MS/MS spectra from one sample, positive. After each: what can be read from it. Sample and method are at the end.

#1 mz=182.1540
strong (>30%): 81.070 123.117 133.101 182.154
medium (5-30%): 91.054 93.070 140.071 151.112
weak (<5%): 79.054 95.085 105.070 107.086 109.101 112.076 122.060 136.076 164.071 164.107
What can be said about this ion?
Ion formula C11H20NO+; adduct and structure open. RT = 150 s.
Peaks: 182.154 = C11H20NO+ precursor; 151.112 = C10H15O+ (CH5N lost); 133.101 = C10H13+ (CH7NO lost); 123.117 = C9H15+ (C2H5NO lost); 109.101 = C8H13+ (C3H7NO lost); 107.086 = C8H11+ (C3H9NO lost); 105.070 = C8H9+ (C3H11NO lost); 93.070 = C7H9+ (C4H11NO lost); 91.054 = C7H7+ (C4H13NO lost); 81.070 = C6H9+; 79.054 = C6H7+

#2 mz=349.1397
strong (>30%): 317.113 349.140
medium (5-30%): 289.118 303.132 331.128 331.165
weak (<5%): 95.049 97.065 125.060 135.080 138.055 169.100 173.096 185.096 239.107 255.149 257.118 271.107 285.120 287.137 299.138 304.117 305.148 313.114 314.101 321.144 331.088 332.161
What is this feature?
Likely formula C17H20N2O6 ([M+H]+, ion C17H21N2O6+). RT = 154 s.
Peaks: 349.140 = C17H21N2O6+ precursor; 331.128 = C17H19N2O5+ (H2O lost); 321.144 = C16H21N2O5+ (CO lost); 317.113 = C16H17N2O5+ (CH4O lost); 305.148 = C16H21N2O4+ (CO2 lost); 304.117 = C16H18NO5+ (CH3NO lost); 289.118 = C15H17N2O4+ (C2H4O2 lost); 285.120 = C13H19NO6+•; 271.107 = C15H15N2O3+ (C2H6O3 lost); 257.118 = C16H17O3+ (CH4N2O3 lost); 239.107 = C16H15O2+; 185.096 = C13H13O+; 173.096 = C12H13O+; 169.100 = C13H13+; 138.055 = C7H8NO2+; 135.080 = C9H11O+; 125.060 = C7H9O2+; 97.065 = C6H9O+; 95.049 = C6H7O+

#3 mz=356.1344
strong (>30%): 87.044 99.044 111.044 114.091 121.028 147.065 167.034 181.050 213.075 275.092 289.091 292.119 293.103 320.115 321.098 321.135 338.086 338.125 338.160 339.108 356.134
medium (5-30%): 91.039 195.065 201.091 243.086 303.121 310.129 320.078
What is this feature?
Ion formula C16H22NO8+; adduct and structure open. RT = 160 s.
Peaks: 356.134 = C16H22NO8+ precursor; 339.108 = C16H19O8+ (NH3 lost); 310.129 = C15H20NO6+ (CH2O2 lost); 293.103 = C15H17O6+ (CH5NO2 lost); 292.119 = C15H18NO5+ (CH2O2 + H2O lost); 289.091 = C12H17O8+ (C4H5N lost); 275.092 = C15H15O5+ (CH7NO3 lost); 243.086 = C11H15O6+; 213.075 = C10H13O5+; 201.091 = C13H13O2+; 195.065 = C10H11O4+; 181.050 = C9H9O4+; 167.034 = C8H7O4+; 147.065 = C6H11O4+; 121.028 = C7H5O2+; 114.091 = C6H12NO+; 111.044 = C6H7O2+; 99.044 = C5H7O2+; 91.039 = C3H7O3+; 87.044 = C4H7O2+

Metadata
Source given for the study: environmental samples
Acquired on: Q Exactive
Method: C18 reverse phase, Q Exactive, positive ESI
Extract: solid phase extraction (PPL), methanol
Material: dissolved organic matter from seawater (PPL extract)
Project: Lab ETNP 2017 and 2018
Accession: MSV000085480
